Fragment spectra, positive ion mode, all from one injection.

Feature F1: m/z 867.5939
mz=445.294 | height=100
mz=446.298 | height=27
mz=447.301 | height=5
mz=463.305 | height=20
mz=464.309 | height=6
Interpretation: Composition C50H84NaO10+; not identified further. Likely class: Steroids and steroid derivatives. Retention 364 s.

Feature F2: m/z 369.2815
mz=81.069 | height=22 | ion=C6H9+
mz=105.069 | height=25 | ion=C8H9+
mz=109.102 | height=28 | ion=C8H13+
mz=119.086 | height=25 | ion=C9H11+
mz=121.102 | height=21 | ion=C9H13+
mz=131.087 | height=16 | ion=C10H11+
mz=133.102 | height=32 | ion=C10H13+
mz=135.116 | height=21 | ion=C10H15+
mz=147.118 | height=49 | ion=C11H15+
mz=157.103 | height=21 | ion=C12H13+
mz=159.118 | height=100 | ion=C12H15+
mz=161.133 | height=45 | ion=C12H17+
mz=171.121 | height=22
mz=173.134 | height=36 | ion=C13H17+
mz=185.134 | height=43 | ion=C14H17+
mz=187.152 | height=17
mz=199.150 | height=34 | ion=C15H19+
mz=211.151 | height=17 | ion=C16H19+
mz=213.165 | height=40 | ion=C16H21+
mz=254.206 | height=20
mz=337.255 | height=18 | ion=C24H33O+ (loss of CH4O)
mz=369.281 | height=83 | ion=precursor
Interpretation: Composition C25H37O2+; not identified further. Likely class: Steroids and steroid derivatives. Retention 365 s.

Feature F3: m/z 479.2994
mz=111.116 | height=4 | ion=C8H15+
mz=113.100 | height=4
mz=121.104 | height=3
mz=125.134 | height=4 | ion=C9H17+
mz=159.066 | height=5 | ion=C7H11O4+
mz=161.132 | height=4
mz=179.069 | height=4 | ion=C8H12NaO3+
mz=219.097 | height=3
mz=250.175 | height=3
mz=253.260 | height=4
mz=299.260 | height=3 | ion=C18H35O3+
mz=321.242 | height=42
mz=322.242 | height=8
mz=323.241 | height=4 | ion=C23H31O+
mz=397.298 | height=7
mz=419.280 | height=77 | ion=C23H40NaO5+ (loss of C2H4O2)
mz=420.280 | height=15
mz=421.292 | height=6 | ion=C23H42NaO5+ (loss of C2H2O2)
mz=477.233 | height=4
mz=477.390 | height=5
mz=477.423 | height=3
mz=479.300 | height=100 | ion=precursor
Interpretation: Likely formula C25H44O7 ([M+Na]+, ion C25H44NaO7+). Retention 418 s.

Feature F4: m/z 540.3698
mz=81.068 | height=9
mz=119.084 | height=7
mz=120.082 | height=70 | ion=C8H10N+
mz=121.085 | height=13
mz=133.102 | height=8 | ion=C10H13+
mz=136.075 | height=7 | ion=C8H10NO+
mz=145.102 | height=9 | ion=C11H13+
mz=147.118 | height=9 | ion=C11H15+
mz=159.118 | height=7 | ion=C12H15+
mz=161.134 | height=17 | ion=C12H17+
mz=166.088 | height=100 | ion=C9H12NO2+
mz=167.090 | height=13
mz=175.151 | height=14
mz=177.131 | height=13
mz=185.133 | height=9 | ion=C14H17+
mz=187.148 | height=8 | ion=C14H19+
mz=211.151 | height=10 | ion=C16H19+
mz=215.183 | height=14 | ion=C16H23+
mz=321.257 | height=20 | ion=C24H33+
mz=339.271 | height=33 | ion=C24H35O+
mz=340.271 | height=9
mz=504.348 | height=15 | ion=C33H46NO3+ (loss of 2 H2O)
Interpretation: [M+H]+ of C33H49NO5: Phe-DCA, CC(CCC(=O)NC(Cc1ccccc1)C(=O)O)C1CCC2C3CCC4CC(O)CCC4(C)C3CC(O)C12C, or an isomer much like it. Likely class: Steroids and steroid derivatives. Retention 343 s.
Structure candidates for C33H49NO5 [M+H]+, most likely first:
- Phe-DCA, CC(CCC(=O)NC(Cc1ccccc1)C(=O)O)C1CCC2C3CCC4CC(O)CCC4(C)C3CC(O)C12C: 0.35
- Phenylalanine conjugated chenodeoxycholic acid, CC(CCC(=O)NC(Cc1ccccc1)C(=O)O)C1CCC2C3C(O)CC4CC(O)CCC4(C)C3CCC12C: 0.04
- none of these: 0.61

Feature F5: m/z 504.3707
mz=86.096 | height=65 | ion=C5H12N+
mz=132.103 | height=100 | ion=C6H14NO2+
mz=133.099 | height=14
mz=147.119 | height=13 | ion=C11H15+
mz=159.124 | height=17
mz=161.134 | height=19 | ion=C12H17+
mz=165.127 | height=9 | ion=C11H17O+
mz=175.116 | height=15
mz=189.136 | height=10
mz=191.148 | height=8
mz=197.140 | height=12
mz=199.149 | height=17 | ion=C15H19+
mz=201.167 | height=18 | ion=C15H21+
mz=215.179 | height=8 | ion=C16H23+
mz=232.072 | height=8
mz=319.247 | height=12 | ion=C17H35O5+
mz=337.255 | height=26
mz=338.255 | height=12
mz=355.264 | height=27 | ion=C24H35O2+
mz=401.805 | height=9
mz=417.158 | height=8
mz=486.352 | height=13
Interpretation: Composition C30H50NO5+; not identified further. Likely class: Steroids and steroid derivatives. Retention 352 s.
Structure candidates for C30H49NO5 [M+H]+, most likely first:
- 7-oxoisoleucinolithocholic acid, CCC(C)C(NC(=O)CCC(C)C1CCC2C3C(=O)CC4CC(O)CCC4(C)C3CCC12C)C(=O)O: 0.15
- none of these: 0.85

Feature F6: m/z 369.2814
mz=81.069 | height=30 | ion=C6H9+
mz=107.086 | height=22 | ion=C8H11+
mz=109.100 | height=29
mz=115.075 | height=17 | ion=C6H11O2+
mz=119.086 | height=34 | ion=C9H11+
mz=121.102 | height=21 | ion=C9H13+
mz=131.083 | height=30
mz=133.102 | height=28 | ion=C10H13+
mz=135.117 | height=26 | ion=C10H15+
mz=143.086 | height=25 | ion=C11H11+
mz=145.103 | height=29 | ion=C11H13+
mz=147.117 | height=62 | ion=C11H15+
mz=157.104 | height=18
mz=159.118 | height=100 | ion=C12H15+
mz=161.133 | height=63 | ion=C12H17+
mz=173.135 | height=27 | ion=C13H17+
mz=185.134 | height=36 | ion=C14H17+
mz=187.153 | height=19
mz=199.151 | height=36 | ion=C15H19+
mz=213.166 | height=48 | ion=C16H21+
mz=239.181 | height=18 | ion=C18H23+
mz=369.280 | height=96 | ion=precursor
Interpretation: Composition C25H37O2+; not identified further. Likely class: Steroids and steroid derivatives. Retention 363 s.

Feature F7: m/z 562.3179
mz=84.044 | height=1
mz=127.020 | height=1
mz=150.060 | height=2 | ion=C5H12NO2S+
mz=152.056 | height=1 | ion=C4H10NO5+
mz=155.015 | height=2
mz=158.084 | height=1 | ion=C7H12NO3+
mz=172.042 | height=3
mz=176.094 | height=2 | ion=C7H14NO4+
mz=319.247 | height=1
mz=337.253 | height=1
mz=412.283 | height=2
mz=413.268 | height=6
mz=414.272 | height=2
mz=431.280 | height=4
mz=432.279 | height=1
mz=514.317 | height=1 | ion=C28H45NNaO6+ (loss of CH4S)
mz=516.288 | height=1
mz=544.306 | height=2 | ion=C29H47NNaO5S+ (loss of H2O)
mz=547.386 | height=1
mz=560.274 | height=1
mz=560.355 | height=1
mz=562.318 | height=100 | ion=precursor
Interpretation: Composition C29H49NNaO6S+; not identified further. Likely class: Steroids and steroid derivatives. Retention 300 s.

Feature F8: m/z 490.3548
mz=104.070 | height=35 | ion=C4H10NO2+
mz=105.069 | height=21 | ion=C8H9+
mz=107.086 | height=16 | ion=C8H11+
mz=118.086 | height=100 | ion=C5H12NO2+
mz=135.116 | height=20 | ion=C10H15+
mz=159.120 | height=37
mz=161.136 | height=16
mz=185.132 | height=17 | ion=C14H17+
mz=199.150 | height=21 | ion=C15H19+
mz=200.131 | height=21 | ion=C10H18NO3+
mz=213.166 | height=18 | ion=C16H21+
mz=227.182 | height=15 | ion=C17H23+
mz=241.163 | height=15 | ion=C17H21O+
mz=251.182 | height=21 | ion=C19H23+
mz=319.248 | height=20 | ion=C17H35O5+
mz=337.255 | height=66
mz=355.264 | height=23 | ion=C24H35O2+
mz=431.280 | height=29 | ion=C26H39O5+ (loss of C3H9N)
mz=447.252 | height=19
mz=449.289 | height=17
mz=465.260 | height=32
mz=472.351 | height=22
Interpretation: Composition C29H48NO5+; not identified further. Likely class: Steroids and steroid derivatives. Retention 306 s.

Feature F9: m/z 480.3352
mz=90.054 | height=88 | ion=C3H8NO2+
mz=95.085 | height=19 | ion=C7H11+
mz=101.060 | height=29 | ion=C5H9O2+
mz=133.105 | height=14
mz=145.105 | height=26
mz=147.117 | height=37 | ion=C11H15+
mz=159.118 | height=33 | ion=C12H15+
mz=161.134 | height=23 | ion=C12H17+
mz=173.136 | height=17
mz=177.127 | height=14 | ion=C12H17O+
mz=187.149 | height=23 | ion=C14H19+
mz=193.123 | height=16 | ion=C12H17O2+
mz=199.149 | height=16 | ion=C15H19+
mz=213.167 | height=29 | ion=C16H21+
mz=319.245 | height=29 | ion=C24H31+
mz=327.270 | height=16 | ion=C23H35O+
mz=337.253 | height=64 | ion=C24H33O+
mz=338.260 | height=16
mz=355.267 | height=100 | ion=C24H35O2+
mz=356.268 | height=14
mz=373.285 | height=39
mz=427.328 | height=22
Interpretation: Ion formula probably C27H46NO6+. Likely class: Steroids and steroid derivatives. Retention 332 s.

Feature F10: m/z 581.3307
mz=81.068 | height=3
mz=109.105 | height=3
mz=159.070 | height=13
mz=303.235 | height=6 | ion=C20H31O2+
mz=363.257 | height=6
mz=379.287 | height=10
mz=380.288 | height=3
mz=423.276 | height=8
mz=461.289 | height=26
mz=462.295 | height=11
mz=521.308 | height=100 | ion=C27H46NaO8+ (loss of C2H4O2)
mz=522.312 | height=30
mz=523.306 | height=5
mz=579.299 | height=4
mz=581.330 | height=57 | ion=precursor
Interpretation: Likely formula C29H50O10 ([M+Na]+, ion C29H50NaO10+). Retention 419 s.

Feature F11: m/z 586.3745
mz=95.083 | height=5
mz=136.077 | height=43 | ion=C8H10NO+
mz=137.062 | height=13 | ion=C8H9O2+
mz=147.118 | height=6 | ion=C11H15+
mz=152.070 | height=5
mz=159.118 | height=10 | ion=C12H15+
mz=161.135 | height=5 | ion=C12H17+
mz=179.072 | height=44 | ion=C10H11O3+
mz=180.077 | height=5
mz=185.137 | height=5
mz=194.049 | height=7
mz=196.099 | height=100 | ion=C10H14NO3+
mz=197.103 | height=10
mz=197.140 | height=5
mz=228.098 | height=11
mz=253.199 | height=5 | ion=C19H25+
mz=295.247 | height=4
mz=337.254 | height=20 | ion=C24H33O+
mz=338.257 | height=11 | ion=C16H36NO6+
mz=339.265 | height=5
mz=547.392 | height=13
mz=550.346 | height=5
Interpretation: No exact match. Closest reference: Tyr-aMCA, CC(CCC(=O)NC(Cc1ccc(O)cc1)C(=O)O)C1CCC2C3C(O)C(O)C4CC(O)CCC4(C)C3CCC12C ([M+H]+ 572.3582), shifted by +14.0157 (+CH2). (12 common, 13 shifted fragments) Likely C34H51NO7, observed as [M+H]+. Treat the relationship as a lead only. Retention 316 s.

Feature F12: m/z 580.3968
mz=93.068 | height=5 | ion=C2H9N2O2+
mz=113.072 | height=7 | ion=C5H9N2O+
mz=119.084 | height=6
mz=126.092 | height=17 | ion=C7H12NO+
mz=129.075 | height=6
mz=147.115 | height=10 | ion=C6H15N2O2+
mz=173.095 | height=100 | ion=C7H13N2O3+
mz=189.126 | height=31 | ion=C8H17N2O3+
mz=195.116 | height=7 | ion=C15H15+
mz=319.246 | height=11
mz=337.256 | height=30
mz=338.257 | height=10
mz=355.269 | height=12 | ion=C24H35O2+
mz=356.272 | height=6
mz=469.334 | height=7
mz=483.359 | height=8 | ion=C30H47N2O3+ (loss of CH7NO4)
mz=495.321 | height=6 | ion=C30H43N2O4+ (loss of CH11NO3)
mz=501.378 | height=8
mz=527.346 | height=34 | ion=C31H47N2O5+ (loss of 2 H2O + NH3)
mz=528.357 | height=14
mz=543.269 | height=6
mz=545.355 | height=9
Interpretation: Composition C31H54N3O7+; not identified further. Likely class: Steroids and steroid derivatives. Retention 264 s.

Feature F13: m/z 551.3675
mz=83.059 | height=8 | ion=C4H7N2+
mz=84.042 | height=6
mz=133.101 | height=6
mz=143.082 | height=50 | ion=C6H11N2O2+
mz=144.067 | height=100 | ion=C6H10NO3+
mz=145.071 | height=11
mz=161.094 | height=30 | ion=C6H13N2O3+
mz=215.142 | height=5
mz=229.161 | height=5 | ion=C16H21O+
mz=270.194 | height=8
mz=309.259 | height=8 | ion=C23H33+
mz=319.244 | height=8
mz=337.255 | height=26
mz=338.259 | height=20
mz=355.263 | height=19
mz=356.272 | height=7
mz=426.293 | height=5
mz=498.338 | height=7
mz=512.355 | height=7
mz=515.346 | height=6 | ion=C30H47N2O5+ (loss of 2 H2O)
mz=516.348 | height=6
mz=549.397 | height=21
Interpretation: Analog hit: Gln-aMCA | CC(CCC(=O)NC(CCC(N)=O)C(=O)O)C1CCC2C3C(O)C(O)C4CC(O)CCC4(C)C3CCC12C | [M+H]+ | delta +14.0157 | +CH2. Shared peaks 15, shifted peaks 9. Likely C30H50N2O7, observed as [M+H]+. The scaffold is a hypothesis. Retention 267 s.

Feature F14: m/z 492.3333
mz=102.054 | height=31 | ion=C4H8NO2+
mz=120.066 | height=100 | ion=C4H10NO3+
mz=145.102 | height=9 | ion=C11H13+
mz=147.118 | height=6 | ion=C11H15+
mz=159.120 | height=15
mz=161.133 | height=12 | ion=C12H17+
mz=163.112 | height=6 | ion=C11H15O+
mz=173.135 | height=7 | ion=C13H17+
mz=175.114 | height=7 | ion=C12H15O+
mz=185.133 | height=12 | ion=C14H17+
mz=199.150 | height=9 | ion=C15H19+
mz=202.109 | height=7 | ion=C9H16NO4+
mz=211.151 | height=8 | ion=C16H19+
mz=252.189 | height=6
mz=309.259 | height=12 | ion=C23H33+
mz=319.244 | height=20
mz=337.254 | height=32
mz=338.260 | height=9
mz=355.264 | height=15 | ion=C24H35O2+
mz=456.311 | height=12 | ion=C28H42NO4+ (loss of 2 H2O)
mz=457.314 | height=8
mz=474.325 | height=14 | ion=C28H44NO5+ (loss of H2O)
Interpretation: Composition C28H46NO6+; not identified further. Likely class: Steroids and steroid derivatives. Retention 260 s.

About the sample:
Mass spectrometer: maXis
Method: maXis Q-ToF LC-MS/MS
Run type: standard
Material: synthetic conjugated bile acid mixture (bile acids CA, CDCA, DCA, HDCA, UDCA, muricholic acids with amino acids)
Project: Synthetic Conjugated Bile Acid Mixtures qtof
